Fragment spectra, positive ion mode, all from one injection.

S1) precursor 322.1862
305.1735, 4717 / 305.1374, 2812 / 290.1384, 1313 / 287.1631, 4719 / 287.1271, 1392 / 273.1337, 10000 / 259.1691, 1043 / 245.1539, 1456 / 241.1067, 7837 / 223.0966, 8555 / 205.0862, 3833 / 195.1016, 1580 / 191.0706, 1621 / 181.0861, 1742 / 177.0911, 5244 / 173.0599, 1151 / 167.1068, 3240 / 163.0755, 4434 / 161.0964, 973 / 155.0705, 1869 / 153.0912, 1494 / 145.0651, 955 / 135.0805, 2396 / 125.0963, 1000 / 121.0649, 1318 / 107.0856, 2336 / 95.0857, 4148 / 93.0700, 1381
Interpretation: Likely formula C14H24O7 ([M+NH4]+, ion C14H28NO7+). (p = 0.98). Eluted at 7.1 min.
Peak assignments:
93.0700 = C7H9+
95.0857 = C7H11+
107.0856 = C8H11+
121.0649 = C8H9O+
125.0963 = C8H13O+ loss of C6H15NO6
135.0805 = C9H11O+ loss of C5H17NO6
145.0651 = C10H9O+ loss of C4H19NO6
153.0912 = C9H13O2+ loss of C5H15NO5
155.0705 = C8H11O3+ loss of C6H17NO4
161.0964 = C11H13O+ loss of C3H15NO6
163.0755 = C10H11O2+ loss of C4H17NO5
167.1068 = C10H15O2+ loss of C4H13NO5
173.0599 = C11H9O2+ loss of C3H19NO5
177.0911 = C11H13O2+ loss of C3H15NO5
191.0706 = C11H11O3+ loss of C3H17NO4
195.1016 = C11H15O3+ loss of C3H13NO4
205.0862 = C12H13O3+ loss of C2H15NO4
223.0966 = C12H15O4+ loss of C2H13NO3
241.1067 = C12H17O5+ loss of C2H11NO2
273.1337 = C13H21O6+ loss of CH7NO

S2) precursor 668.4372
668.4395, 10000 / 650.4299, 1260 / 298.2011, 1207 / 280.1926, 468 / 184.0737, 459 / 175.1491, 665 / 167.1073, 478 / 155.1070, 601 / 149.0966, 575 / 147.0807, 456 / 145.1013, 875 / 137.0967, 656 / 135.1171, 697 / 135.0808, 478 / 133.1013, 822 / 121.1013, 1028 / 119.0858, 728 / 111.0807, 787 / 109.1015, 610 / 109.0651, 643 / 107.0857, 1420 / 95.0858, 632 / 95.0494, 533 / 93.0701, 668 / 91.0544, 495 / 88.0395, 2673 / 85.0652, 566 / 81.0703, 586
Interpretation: Composition C36H62NO10+; not identified further. (p = 0.99). Eluted at 7.2 min.
Peak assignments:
81.0703 = C6H9+
85.0652 = C5H9O+
88.0395 = C3H6NO2+
91.0544 = C7H7+
93.0701 = C7H9+
95.0494 = C6H7O+
95.0858 = C7H11+
107.0857 = C8H11+
109.0651 = C7H9O+
109.1015 = C8H13+
111.0807 = C7H11O+
119.0858 = C9H11+
121.1013 = C9H13+
133.1013 = C10H13+
135.0808 = C9H11O+
135.1171 = C10H15+
137.0967 = C9H13O+
145.1013 = C11H13+
147.0807 = C10H11O+
149.0966 = C10H13O+
155.1070 = C9H15O2+
167.1073 = C10H15O2+
175.1491 = C13H19+
184.0737 = C9H12O4+•
298.2011 = C16H28NO4+
668.4395 = C36H62NO10+ precursor

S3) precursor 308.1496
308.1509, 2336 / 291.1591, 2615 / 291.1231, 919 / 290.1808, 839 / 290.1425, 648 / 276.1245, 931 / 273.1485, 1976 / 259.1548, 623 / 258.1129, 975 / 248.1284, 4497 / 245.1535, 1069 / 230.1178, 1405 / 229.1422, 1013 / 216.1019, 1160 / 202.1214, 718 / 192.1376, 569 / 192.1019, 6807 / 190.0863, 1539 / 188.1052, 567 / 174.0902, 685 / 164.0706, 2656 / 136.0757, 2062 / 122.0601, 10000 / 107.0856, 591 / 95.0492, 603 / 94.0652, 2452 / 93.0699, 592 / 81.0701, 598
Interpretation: Composition C16H22NO5+; not identified further. (p = 1.00). Eluted at 7.3 min.
Peak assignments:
81.0701 = C6H9+
93.0699 = C7H9+
94.0652 = C6H8N+
95.0492 = C6H7O+
107.0856 = C8H11+
122.0601 = C7H8NO+ loss of C9H14O4
136.0757 = C8H10NO+ loss of C8H12O4
164.0706 = C9H10NO2+ loss of C7H12O3
190.0863 = C11H12NO2+ loss of C5H10O3
192.1019 = C11H14NO2+ loss of C5H8O3
192.1376 = C12H18NO+ loss of C4H4O4
216.1019 = C13H14NO2+ loss of C3H8O3
230.1178 = C14H16NO2+ loss of C2H6O3
248.1284 = C14H18NO3+ loss of C2H4O2
258.1129 = C15H16NO3+ loss of CH6O2
291.1231 = C16H19O5+ loss of NH3
308.1509 = C16H22NO5+ precursor

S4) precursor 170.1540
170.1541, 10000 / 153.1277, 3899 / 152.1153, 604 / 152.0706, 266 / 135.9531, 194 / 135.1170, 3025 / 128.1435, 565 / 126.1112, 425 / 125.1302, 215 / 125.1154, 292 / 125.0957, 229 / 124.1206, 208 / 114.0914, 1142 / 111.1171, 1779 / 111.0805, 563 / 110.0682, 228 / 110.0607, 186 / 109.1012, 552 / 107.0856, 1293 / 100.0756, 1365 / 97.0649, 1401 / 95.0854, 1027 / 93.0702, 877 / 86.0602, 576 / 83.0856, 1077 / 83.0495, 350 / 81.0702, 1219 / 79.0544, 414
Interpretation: Composition C10H20NO+; not identified further. (p = 1.00). Eluted at 7.3 min.
Peak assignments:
79.0544 = C6H7+ loss of C4H13NO
81.0702 = C6H9+ loss of C4H11NO
83.0495 = C5H7O+ loss of C5H13N
83.0856 = C6H11+ loss of C4H9NO
86.0602 = C4H8NO+ loss of C6H12
93.0702 = C7H9+ loss of C3H11NO
95.0854 = C7H11+ loss of C3H9NO
97.0649 = C6H9O+ loss of C4H11N
100.0756 = C5H10NO+ loss of C5H10
107.0856 = C8H11+ loss of C2H9NO
109.1012 = C8H13+ loss of C2H7NO
111.0805 = C7H11O+ loss of C3H9N
111.1171 = C8H15+ loss of C2H5NO
114.0914 = C6H12NO+ loss of C4H8
125.0957 = C8H13O+ loss of C2H7N
128.1435 = C8H18N+ loss of C2H2O
135.1170 = C10H15+ loss of H2O + NH3
153.1277 = C10H17O+ loss of NH3
170.1541 = C10H20NO+ precursor

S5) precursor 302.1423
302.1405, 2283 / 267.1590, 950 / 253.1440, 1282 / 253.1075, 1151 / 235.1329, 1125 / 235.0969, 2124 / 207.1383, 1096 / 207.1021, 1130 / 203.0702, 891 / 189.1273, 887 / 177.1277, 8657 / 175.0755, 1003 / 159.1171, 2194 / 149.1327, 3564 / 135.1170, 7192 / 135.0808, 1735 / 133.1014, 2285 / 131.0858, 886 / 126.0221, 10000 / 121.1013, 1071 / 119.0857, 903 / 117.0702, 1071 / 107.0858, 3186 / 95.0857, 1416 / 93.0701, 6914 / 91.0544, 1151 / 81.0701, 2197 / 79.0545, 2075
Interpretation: Composition C14H24NO4S+; not identified further. (p = 0.99). Eluted at 7.3 min.
Peak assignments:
79.0545 = C6H7+
81.0701 = C6H9+
91.0544 = C7H7+
93.0701 = C7H9+
95.0857 = C7H11+
107.0858 = C8H11+ loss of C6H13NO4S
117.0702 = C9H9+ loss of C5H15NO4S
119.0857 = C9H11+ loss of C5H13NO4S
121.1013 = C9H13+ loss of C5H11NO4S
126.0221 = C2H8NO3S+ loss of C12H16O
131.0858 = C10H11+ loss of C4H13NO4S
133.1014 = C10H13+ loss of C4H11NO4S
135.0808 = C9H11O+ loss of C5H13NO3S
135.1170 = C10H15+ loss of C4H9NO4S
149.1327 = C11H17+ loss of C3H7NO4S
159.1171 = C12H15+ loss of C2H9NO4S
175.0755 = C11H11O2+ loss of C3H13NO2S
177.1277 = C12H17O+ loss of C2H7NO3S
189.1273 = C13H17O+ loss of CH7NO3S
207.1021 = C12H15O3+ loss of C2H9NOS
207.1383 = C13H19O2+ loss of CH5NO2S
235.1329 = C14H19O3+ loss of H5NOS
253.1440 = C14H21O4+ loss of H3NS
302.1405 = C14H24NO4S+ precursor

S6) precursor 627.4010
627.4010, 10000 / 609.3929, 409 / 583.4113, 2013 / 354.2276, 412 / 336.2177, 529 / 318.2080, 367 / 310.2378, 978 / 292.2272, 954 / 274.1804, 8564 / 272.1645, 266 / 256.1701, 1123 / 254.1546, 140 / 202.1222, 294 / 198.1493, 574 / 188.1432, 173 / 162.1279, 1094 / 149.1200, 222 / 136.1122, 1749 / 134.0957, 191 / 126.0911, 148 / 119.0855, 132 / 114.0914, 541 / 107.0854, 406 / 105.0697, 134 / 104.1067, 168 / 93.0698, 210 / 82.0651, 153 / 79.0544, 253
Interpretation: Likely formula C36H54N2O7 ([M+H]+, ion C36H55N2O7+). (p = 0.87). Eluted at 7.3 min.
Peak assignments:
107.0854 = C8H11+
114.0914 = C6H12NO+
136.1122 = C9H14N+
162.1279 = C11H16N+
198.1493 = C11H20NO2+
256.1701 = C17H22NO+
274.1804 = C17H24NO2+
292.2272 = C18H30NO2+
310.2378 = C18H32NO3+
336.2177 = C19H30NO4+
354.2276 = C19H32NO5+
583.4113 = C35H55N2O5+ loss of CO2
627.4010 = C36H55N2O7+ precursor

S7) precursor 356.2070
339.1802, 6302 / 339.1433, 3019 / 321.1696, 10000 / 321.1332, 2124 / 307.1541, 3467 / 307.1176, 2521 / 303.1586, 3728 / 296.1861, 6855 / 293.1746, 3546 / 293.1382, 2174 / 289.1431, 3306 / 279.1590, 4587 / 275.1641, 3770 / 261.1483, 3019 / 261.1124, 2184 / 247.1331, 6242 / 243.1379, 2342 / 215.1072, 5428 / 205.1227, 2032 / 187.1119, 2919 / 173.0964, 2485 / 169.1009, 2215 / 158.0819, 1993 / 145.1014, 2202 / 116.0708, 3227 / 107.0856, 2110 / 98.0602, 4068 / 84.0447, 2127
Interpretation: Composition C18H30NO6+; not identified further. (p = 0.98). Eluted at 7.3 min.
Peak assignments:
84.0447 = C4H6NO+
98.0602 = C5H8NO+
107.0856 = C8H11+
116.0708 = C5H10NO2+
145.1014 = C11H13+
158.0819 = C7H12NO3+ loss of C11H18O3
169.1009 = C13H13+ loss of C5H17NO6
173.0964 = C12H13O+ loss of C6H17NO5
187.1119 = C13H15O+ loss of C5H15NO5
205.1227 = C13H17O2+ loss of C5H13NO4
243.1379 = C16H19O2+ loss of C2H11NO4
247.1331 = C15H19O3+ loss of C3H11NO3
261.1124 = C15H17O4+ loss of C3H13NO2
261.1483 = C16H21O3+ loss of C2H9NO3
275.1641 = C17H23O3+ loss of CH7NO3
279.1590 = C16H23O4+ loss of C2H7NO2
289.1431 = C17H21O4+ loss of CH9NO2
293.1382 = C16H21O5+ loss of C2H9NO
293.1746 = C17H25O4+ loss of CH5NO2
296.1861 = C16H26NO4+ loss of C2H4O2
303.1586 = C18H23O4+ loss of 2 H2O + NH3
307.1541 = C17H23O5+ loss of CH7NO
321.1696 = C18H25O5+ loss of H2O + NH3
339.1802 = C18H27O6+ loss of NH3

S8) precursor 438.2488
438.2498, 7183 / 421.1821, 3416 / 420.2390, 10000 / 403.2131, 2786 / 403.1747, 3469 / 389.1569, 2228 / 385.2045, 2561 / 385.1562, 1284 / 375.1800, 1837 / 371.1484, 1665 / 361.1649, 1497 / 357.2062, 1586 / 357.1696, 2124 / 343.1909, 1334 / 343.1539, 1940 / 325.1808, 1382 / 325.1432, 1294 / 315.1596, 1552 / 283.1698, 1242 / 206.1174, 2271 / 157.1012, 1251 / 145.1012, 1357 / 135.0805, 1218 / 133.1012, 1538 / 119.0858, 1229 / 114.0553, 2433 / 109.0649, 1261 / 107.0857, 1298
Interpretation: Composition C23H36NO7+; not identified further. (p = 0.96). Eluted at 7.4 min.
Peak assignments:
107.0857 = C8H11+
109.0649 = C7H9O+
119.0858 = C9H11+
133.1012 = C10H13+
135.0805 = C9H11O+
145.1012 = C11H13+
157.1012 = C12H13+
206.1174 = C12H16NO2+
325.1432 = C20H21O4+ loss of C3H15NO3
325.1808 = C21H25O3+ loss of C2H11NO4
343.1539 = C20H23O5+ loss of C3H13NO2
343.1909 = C21H27O4+ loss of C2H9NO3
357.1696 = C21H25O5+ loss of C2H11NO2
357.2062 = C22H29O4+ loss of CH7NO3
361.1649 = C20H25O6+ loss of C3H11NO
375.1800 = C21H27O6+ loss of C2H9NO
403.2131 = C23H31O6+ loss of H2O + NH3
420.2390 = C23H34NO6+ loss of H2O
438.2498 = C23H36NO7+ precursor

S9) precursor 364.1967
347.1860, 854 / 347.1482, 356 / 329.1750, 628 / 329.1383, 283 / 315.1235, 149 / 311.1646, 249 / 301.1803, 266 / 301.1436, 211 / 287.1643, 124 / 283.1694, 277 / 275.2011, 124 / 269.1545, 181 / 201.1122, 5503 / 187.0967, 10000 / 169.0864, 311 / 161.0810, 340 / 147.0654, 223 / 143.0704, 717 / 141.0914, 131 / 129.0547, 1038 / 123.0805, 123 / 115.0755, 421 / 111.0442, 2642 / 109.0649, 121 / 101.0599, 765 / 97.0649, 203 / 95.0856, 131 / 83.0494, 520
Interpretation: Likely formula C16H26O8 ([M+NH4]+, ion C16H30NO8+). Class: Carboxylic acids and derivatives. (p = 0.98). Eluted at 7.4 min.
Peak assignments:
83.0494 = C5H7O+
101.0599 = C5H9O2+
111.0442 = C6H7O2+
115.0755 = C6H11O2+
129.0547 = C6H9O3+
143.0704 = C7H11O3+
187.0967 = C9H15O4+ loss of C7H15NO4
201.1122 = C10H17O4+ loss of C6H13NO4

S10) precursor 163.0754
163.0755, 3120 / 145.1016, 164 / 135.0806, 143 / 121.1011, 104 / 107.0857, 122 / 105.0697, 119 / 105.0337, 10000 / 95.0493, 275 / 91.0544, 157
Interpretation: Composition C10H11O2+; not identified further. (p = 1.00). Eluted at 7.5 min.
Peak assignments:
105.0337 = C7H5O+ loss of C3H6O
163.0755 = C10H11O2+ precursor

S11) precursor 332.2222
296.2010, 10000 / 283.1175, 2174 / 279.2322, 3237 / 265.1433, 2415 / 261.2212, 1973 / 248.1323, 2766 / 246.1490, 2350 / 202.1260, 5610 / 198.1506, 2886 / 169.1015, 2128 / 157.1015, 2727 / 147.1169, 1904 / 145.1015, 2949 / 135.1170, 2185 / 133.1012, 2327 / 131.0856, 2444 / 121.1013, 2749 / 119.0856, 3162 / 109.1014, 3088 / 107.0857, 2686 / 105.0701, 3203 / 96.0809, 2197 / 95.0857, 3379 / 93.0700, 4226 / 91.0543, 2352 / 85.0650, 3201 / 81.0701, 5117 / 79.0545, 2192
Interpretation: Composition C20H30NO3+; not identified further. (p = 1.00). Eluted at 7.6 min.
Peak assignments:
79.0545 = C6H7+
81.0701 = C6H9+
85.0650 = C5H9O+
91.0543 = C7H7+
93.0700 = C7H9+
95.0857 = C7H11+
96.0809 = C6H10N+
105.0701 = C8H9+
107.0857 = C8H11+
109.1014 = C8H13+
119.0856 = C9H11+
121.1013 = C9H13+
131.0856 = C10H11+
133.1012 = C10H13+ loss of C10H17NO3
135.1170 = C10H15+ loss of C10H15NO3
145.1015 = C11H13+ loss of C9H17NO3
147.1169 = C11H15+ loss of C9H15NO3
157.1015 = C12H13+ loss of C8H17NO3
169.1015 = C13H13+ loss of C7H17NO3
246.1490 = C15H20NO2+ loss of C5H10O
261.2212 = C18H29O+ loss of C2HNO2
296.2010 = C20H26NO+ loss of 2 H2O

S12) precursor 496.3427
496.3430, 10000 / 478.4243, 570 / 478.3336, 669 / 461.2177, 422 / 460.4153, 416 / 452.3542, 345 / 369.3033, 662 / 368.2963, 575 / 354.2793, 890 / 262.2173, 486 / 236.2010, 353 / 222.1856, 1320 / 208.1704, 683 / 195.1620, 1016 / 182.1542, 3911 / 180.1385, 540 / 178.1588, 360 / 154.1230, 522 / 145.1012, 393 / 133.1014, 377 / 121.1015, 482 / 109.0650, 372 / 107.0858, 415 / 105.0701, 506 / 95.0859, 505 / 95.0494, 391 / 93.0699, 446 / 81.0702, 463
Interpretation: Tentative composition C31H46NO4+. (p = 0.84). Eluted at 7.6 min.
Peak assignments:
81.0702 = C6H9+
93.0699 = C7H9+
95.0494 = C6H7O+
95.0859 = C7H11+
105.0701 = C8H9+
107.0858 = C8H11+
109.0650 = C7H9O+
121.1015 = C9H13+
133.1014 = C10H13+
145.1012 = C11H13+
154.1230 = C9H16NO+
178.1588 = C12H20N+
180.1385 = C11H18NO+
182.1542 = C11H20NO+
208.1704 = C13H22NO+
222.1856 = C14H24NO+
236.2010 = C15H26NO+
262.2173 = C17H28NO+
354.2793 = C24H36NO+ loss of C7H10O3
369.3033 = C25H39NO+•
496.3430 = C31H46NO4+ precursor

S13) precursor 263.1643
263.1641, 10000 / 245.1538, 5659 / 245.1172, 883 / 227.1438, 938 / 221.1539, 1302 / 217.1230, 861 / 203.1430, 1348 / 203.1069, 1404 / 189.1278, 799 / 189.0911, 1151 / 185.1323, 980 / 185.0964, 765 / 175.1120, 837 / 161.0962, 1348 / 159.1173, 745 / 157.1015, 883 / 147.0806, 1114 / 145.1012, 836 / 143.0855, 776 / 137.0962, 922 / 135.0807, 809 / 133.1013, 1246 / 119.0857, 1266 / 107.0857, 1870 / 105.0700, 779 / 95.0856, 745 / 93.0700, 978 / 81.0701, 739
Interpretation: Level 3: related to the [M+H]+ ion of Damsin, C=C1C(=O)OC2C1CCC(C)C1CCC(=O)C12C, with +CH2 (+14.0157 Da). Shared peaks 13, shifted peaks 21. Ion C16H23O3+, neutral C16H22O3. The link is tentative. Eluted at 7.7 min.
Peak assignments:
81.0701 = C6H9+ loss of C10H14O3
93.0700 = C7H9+ loss of C9H14O3
95.0856 = C7H11+ loss of C9H12O3
105.0700 = C8H9+ loss of C8H14O3
107.0857 = C8H11+ loss of C8H12O3
119.0857 = C9H11+ loss of C7H12O3
133.1013 = C10H13+ loss of C6H10O3
135.0807 = C9H11O+ loss of C7H12O2
137.0962 = C9H13O+ loss of C7H10O2
143.0855 = C11H11+ loss of C5H12O3
145.1012 = C11H13+ loss of C5H10O3
147.0806 = C10H11O+ loss of C6H12O2
157.1015 = C12H13+ loss of C4H10O3
159.1173 = C12H15+ loss of C4H8O3
161.0962 = C11H13O+ loss of C5H10O2
175.1120 = C12H15O+ loss of C4H8O2
185.0964 = C13H13O+ loss of C3H10O2
185.1323 = C14H17+ loss of C2H6O3
189.0911 = C12H13O2+ loss of C4H10O
189.1278 = C13H17O+ loss of C3H6O2
203.1069 = C13H15O2+ loss of C3H8O
203.1430 = C14H19O+ loss of C2H4O2
227.1438 = C16H19O+ loss of 2 H2O
245.1538 = C16H21O2+ loss of H2O
263.1641 = C16H23O3+ precursor

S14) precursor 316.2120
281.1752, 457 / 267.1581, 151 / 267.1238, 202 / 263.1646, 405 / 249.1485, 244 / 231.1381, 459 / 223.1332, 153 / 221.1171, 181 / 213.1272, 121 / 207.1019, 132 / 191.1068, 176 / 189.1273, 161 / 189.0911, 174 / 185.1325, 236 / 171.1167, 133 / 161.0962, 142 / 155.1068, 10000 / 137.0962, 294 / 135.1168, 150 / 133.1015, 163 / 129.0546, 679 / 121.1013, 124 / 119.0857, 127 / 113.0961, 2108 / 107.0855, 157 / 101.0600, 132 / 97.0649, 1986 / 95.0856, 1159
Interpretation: Likely formula C16H26O5 ([M+NH4]+, ion C16H30NO5+). (p = 0.96). Eluted at 7.7 min.
Peak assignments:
95.0856 = C7H11+
97.0649 = C6H9O+
113.0961 = C7H13O+
129.0546 = C6H9O3+ loss of C10H21NO2
155.1068 = C9H15O2+ loss of C7H15NO3
231.1381 = C15H19O2+ loss of CH11NO3
263.1646 = C16H23O3+ loss of 2 H2O + NH3
281.1752 = C16H25O4+ loss of H2O + NH3

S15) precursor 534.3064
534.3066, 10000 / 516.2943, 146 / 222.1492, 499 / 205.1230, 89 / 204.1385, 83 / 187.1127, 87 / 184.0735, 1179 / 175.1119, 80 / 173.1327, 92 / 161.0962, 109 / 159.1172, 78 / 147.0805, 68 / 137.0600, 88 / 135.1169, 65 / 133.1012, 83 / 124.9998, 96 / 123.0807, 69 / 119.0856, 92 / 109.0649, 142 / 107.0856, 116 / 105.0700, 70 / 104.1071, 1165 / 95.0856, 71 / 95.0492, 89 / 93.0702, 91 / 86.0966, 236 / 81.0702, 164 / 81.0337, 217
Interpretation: C29H44NO8+ fits the precursor and fragments; [M+H]+ of C29H43NO8. Structure not assigned. Eluted at 7.8 min.
Peak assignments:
81.0337 = C5H5O+
81.0702 = C6H9+
86.0966 = C5H12N+
93.0702 = C7H9+
95.0492 = C6H7O+
95.0856 = C7H11+
104.1071 = C5H14NO+
105.0700 = C8H9+
107.0856 = C8H11+
109.0649 = C7H9O+
119.0856 = C9H11+
123.0807 = C8H11O+
133.1012 = C10H13+
135.1169 = C10H15+
137.0600 = C8H9O2+
147.0805 = C10H11O+
159.1172 = C12H15+
161.0962 = C11H13O+
173.1327 = C13H17+
175.1119 = C12H15O+
184.0735 = C9H12O4+•
187.1127 = C13H15O+
204.1385 = C13H18NO+
205.1230 = C13H17O2+
222.1492 = C13H20NO2+
534.3066 = C29H44NO8+ precursor

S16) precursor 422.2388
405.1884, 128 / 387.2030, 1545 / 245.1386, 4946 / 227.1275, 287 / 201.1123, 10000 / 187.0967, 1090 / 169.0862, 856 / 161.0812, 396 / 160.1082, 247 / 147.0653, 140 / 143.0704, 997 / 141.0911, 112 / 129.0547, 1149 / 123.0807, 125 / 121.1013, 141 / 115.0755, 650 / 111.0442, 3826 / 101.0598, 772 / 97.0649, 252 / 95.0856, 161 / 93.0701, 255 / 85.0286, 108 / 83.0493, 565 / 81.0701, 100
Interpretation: Likely formula C19H32O9 ([M+NH4]+, ion C19H36NO9+). (p = 0.98). Eluted at 8.0 min.
Peak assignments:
83.0493 = C5H7O+
101.0598 = C5H9O2+
111.0442 = C6H7O2+
115.0755 = C6H11O2+
129.0547 = C6H9O3+
143.0704 = C7H11O3+
169.0862 = C9H13O3+
187.0967 = C9H15O4+
201.1123 = C10H17O4+
245.1386 = C12H21O5+ loss of C7H15NO4

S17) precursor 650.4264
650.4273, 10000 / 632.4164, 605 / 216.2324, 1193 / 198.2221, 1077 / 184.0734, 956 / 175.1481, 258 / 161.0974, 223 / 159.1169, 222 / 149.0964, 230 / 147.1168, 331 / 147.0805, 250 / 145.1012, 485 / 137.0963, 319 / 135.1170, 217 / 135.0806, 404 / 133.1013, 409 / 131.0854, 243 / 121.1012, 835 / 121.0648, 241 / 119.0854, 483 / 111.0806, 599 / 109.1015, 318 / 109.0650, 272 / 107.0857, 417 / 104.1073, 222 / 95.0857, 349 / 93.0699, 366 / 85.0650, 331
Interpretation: Formula only (level 4): ion C36H60NO9+; adduct uncertain. Eluted at 8.0 min.
Peak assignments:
85.0650 = C5H9O+
93.0699 = C7H9+
95.0857 = C7H11+
104.1073 = C5H14NO+
107.0857 = C8H11+
109.0650 = C7H9O+
109.1015 = C8H13+
111.0806 = C7H11O+
119.0854 = C9H11+
121.0648 = C8H9O+
121.1012 = C9H13+
131.0854 = C10H11+
133.1013 = C10H13+
135.0806 = C9H11O+
135.1170 = C10H15+
137.0963 = C9H13O+
145.1012 = C11H13+
147.0805 = C10H11O+
147.1168 = C11H15+
149.0964 = C10H13O+
159.1169 = C12H15+
175.1481 = C13H19+
184.0734 = C9H12O4+•
198.2221 = C13H28N+
216.2324 = C13H30NO+
632.4164 = C36H58NO8+ loss of H2O
650.4273 = C36H60NO9+ precursor

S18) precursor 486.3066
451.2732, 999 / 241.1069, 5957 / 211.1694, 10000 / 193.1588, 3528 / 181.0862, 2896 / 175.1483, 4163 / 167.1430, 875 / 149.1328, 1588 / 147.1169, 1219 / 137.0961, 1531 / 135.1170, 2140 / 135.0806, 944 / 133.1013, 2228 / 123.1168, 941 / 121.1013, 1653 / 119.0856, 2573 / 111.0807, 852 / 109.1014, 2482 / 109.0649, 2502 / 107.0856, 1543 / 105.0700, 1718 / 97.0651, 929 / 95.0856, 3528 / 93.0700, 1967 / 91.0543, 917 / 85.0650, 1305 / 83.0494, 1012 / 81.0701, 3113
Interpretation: Likely formula C25H40O8 ([M+NH4]+, ion C25H44NO8+). (p = 0.98). Eluted at 8.1 min.
Peak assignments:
81.0701 = C6H9+
83.0494 = C5H7O+
85.0650 = C5H9O+
91.0543 = C7H7+
93.0700 = C7H9+
95.0856 = C7H11+
97.0651 = C6H9O+
105.0700 = C8H9+
107.0856 = C8H11+
109.0649 = C7H9O+
109.1014 = C8H13+
111.0807 = C7H11O+
119.0856 = C9H11+
121.1013 = C9H13+
123.1168 = C9H15+
133.1013 = C10H13+
135.0806 = C9H11O+
135.1170 = C10H15+
137.0961 = C9H13O+
147.1169 = C11H15+
149.1328 = C11H17+
167.1430 = C11H19O+
175.1483 = C13H19+
181.0862 = C10H13O3+
193.1588 = C13H21O+
211.1694 = C13H23O2+
241.1069 = C12H17O5+

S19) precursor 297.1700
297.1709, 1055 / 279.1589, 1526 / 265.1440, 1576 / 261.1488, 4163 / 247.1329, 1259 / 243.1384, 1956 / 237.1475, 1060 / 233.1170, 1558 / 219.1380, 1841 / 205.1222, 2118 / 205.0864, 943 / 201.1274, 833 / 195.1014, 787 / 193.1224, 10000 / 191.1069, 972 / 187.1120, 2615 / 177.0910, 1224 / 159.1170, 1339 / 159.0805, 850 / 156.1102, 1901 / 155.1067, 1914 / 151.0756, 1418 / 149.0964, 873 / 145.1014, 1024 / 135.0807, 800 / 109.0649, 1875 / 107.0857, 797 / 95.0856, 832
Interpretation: Likely formula C16H24O5 ([M+H]+, ion C16H25O5+). (p = 0.85). Eluted at 8.1 min.
Peak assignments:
95.0856 = C7H11+
107.0857 = C8H11+ loss of C8H14O5
109.0649 = C7H9O+ loss of C9H16O4
135.0807 = C9H11O+ loss of C7H14O4
145.1014 = C11H13+ loss of C5H12O5
149.0964 = C10H13O+ loss of C6H12O4
151.0756 = C9H11O2+ loss of C7H14O3
155.1067 = C9H15O2+ loss of C7H10O3
159.0805 = C11H11O+ loss of C5H14O4
159.1170 = C12H15+ loss of C4H10O5
177.0910 = C11H13O2+ loss of C5H12O3
187.1120 = C13H15O+ loss of C3H10O4
191.1069 = C12H15O2+ loss of C4H10O3
193.1224 = C12H17O2+ loss of C4H8O3
195.1014 = C11H15O3+ loss of C5H10O2
201.1274 = C14H17O+ loss of C2H8O4
205.1222 = C13H17O2+ loss of C3H8O3
219.1380 = C14H19O2+ loss of C2H6O3
233.1170 = C14H17O3+ loss of C2H8O2
243.1384 = C16H19O2+ loss of 3 H2O
247.1329 = C15H19O3+ loss of CH6O2
261.1488 = C16H21O3+ loss of 2 H2O
265.1440 = C15H21O4+ loss of CH4O
279.1589 = C16H23O4+ loss of H2O
297.1709 = C16H25O5+ precursor

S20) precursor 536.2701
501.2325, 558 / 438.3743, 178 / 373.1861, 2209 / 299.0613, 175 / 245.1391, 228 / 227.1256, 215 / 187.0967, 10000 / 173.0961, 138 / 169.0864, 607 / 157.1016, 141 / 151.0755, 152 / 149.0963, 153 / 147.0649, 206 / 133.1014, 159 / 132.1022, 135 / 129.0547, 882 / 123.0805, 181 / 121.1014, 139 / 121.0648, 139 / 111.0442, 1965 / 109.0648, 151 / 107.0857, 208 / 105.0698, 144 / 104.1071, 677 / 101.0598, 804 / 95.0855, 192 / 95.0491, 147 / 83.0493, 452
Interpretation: Likely formula C24H38O12 ([M+NH4]+, ion C24H42NO12+). Class: Carboxylic acids and derivatives. (p = 0.96). Eluted at 8.1 min.
Peak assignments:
83.0493 = C5H7O+
101.0598 = C5H9O2+
111.0442 = C6H7O2+
129.0547 = C6H9O3+
169.0864 = C9H13O3+
187.0967 = C9H15O4+
373.1861 = C18H29O8+ loss of C6H13NO4
501.2325 = C24H37O11+ loss of H2O + NH3

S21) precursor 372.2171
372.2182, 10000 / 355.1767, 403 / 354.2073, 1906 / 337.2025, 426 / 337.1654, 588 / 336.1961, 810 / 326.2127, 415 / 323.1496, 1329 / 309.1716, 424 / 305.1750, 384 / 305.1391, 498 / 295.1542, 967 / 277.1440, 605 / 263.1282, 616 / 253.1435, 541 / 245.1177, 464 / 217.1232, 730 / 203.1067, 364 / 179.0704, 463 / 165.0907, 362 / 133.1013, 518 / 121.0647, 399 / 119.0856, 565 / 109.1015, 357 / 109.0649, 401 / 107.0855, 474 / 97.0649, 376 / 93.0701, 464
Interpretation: Composition C22H30NO4+; not identified further. (p = 0.97). Eluted at 8.1 min.
Peak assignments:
93.0701 = C7H9+
97.0649 = C6H9O+
107.0855 = C8H11+
109.0649 = C7H9O+
109.1015 = C8H13+
119.0856 = C9H11+
121.0647 = C8H9O+
133.1013 = C10H13+
165.0907 = C10H13O2+
179.0704 = C10H11O3+ loss of C12H19NO
203.1067 = C13H15O2+ loss of C9H15NO2
217.1232 = C14H17O2+ loss of C8H13NO2
245.1177 = C15H17O3+ loss of C7H13NO
253.1435 = C14H21O4+ loss of C8H9N
263.1282 = C15H19O4+ loss of C7H11N
277.1440 = C16H21O4+ loss of C6H9N
305.1750 = C18H25O4+ loss of C4H5N
326.2127 = C21H28NO2+ loss of CH2O2
336.1961 = C22H26NO2+ loss of 2 H2O
354.2073 = C22H28NO3+ loss of H2O
372.2182 = C22H30NO4+ precursor

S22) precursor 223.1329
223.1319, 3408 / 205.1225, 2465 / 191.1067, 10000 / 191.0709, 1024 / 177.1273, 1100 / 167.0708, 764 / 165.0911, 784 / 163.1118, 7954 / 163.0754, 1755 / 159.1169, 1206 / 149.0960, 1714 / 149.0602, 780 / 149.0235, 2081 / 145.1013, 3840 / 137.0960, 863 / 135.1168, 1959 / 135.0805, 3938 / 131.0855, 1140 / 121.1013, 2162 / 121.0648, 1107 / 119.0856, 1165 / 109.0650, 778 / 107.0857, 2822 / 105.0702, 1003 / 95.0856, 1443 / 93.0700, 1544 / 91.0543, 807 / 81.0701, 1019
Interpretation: Level 3: related to the [M+H]+ ion of Methyl jasmonate, CCC=CCC1C(=O)CCC1CC(=O)OC, with -H2 (-2.0157 Da). (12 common, 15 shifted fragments) Ion C13H19O3+, neutral C13H18O3. Treat the relationship as a lead only. Eluted at 8.1 min.
Peak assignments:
81.0701 = C6H9+ loss of C7H10O3
91.0543 = C7H7+ loss of C6H12O3
93.0700 = C7H9+ loss of C6H10O3
95.0856 = C7H11+ loss of C6H8O3
105.0702 = C8H9+ loss of C5H10O3
107.0857 = C8H11+ loss of C5H8O3
109.0650 = C7H9O+ loss of C6H10O2
119.0856 = C9H11+ loss of C4H8O3
121.0648 = C8H9O+ loss of C5H10O2
121.1013 = C9H13+ loss of C4H6O3
131.0855 = C10H11+ loss of C3H8O3
145.1013 = C11H13+ loss of C2H6O3
149.0602 = C9H9O2+ loss of C4H10O
149.0960 = C10H13O+ loss of C3H6O2
159.1169 = C12H15+ loss of CH2O2 + H2O
163.0754 = C10H11O2+ loss of C3H8O
163.1118 = C11H15O+ loss of C2H4O2
165.0911 = C10H13O2+ loss of C3H6O
167.0708 = C9H11O3+ loss of C4H8
191.1067 = C12H15O2+ loss of CH4O
205.1225 = C13H17O2+ loss of H2O
223.1319 = C13H19O3+ precursor

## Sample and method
Source given for the study: Ocean Environmental Samples
Instrument: Q Exactive
Method: Q Exactive LC-MS
Study: 220420 PlumesBlooms EnvMetabOrbi
Keywords: Ocean
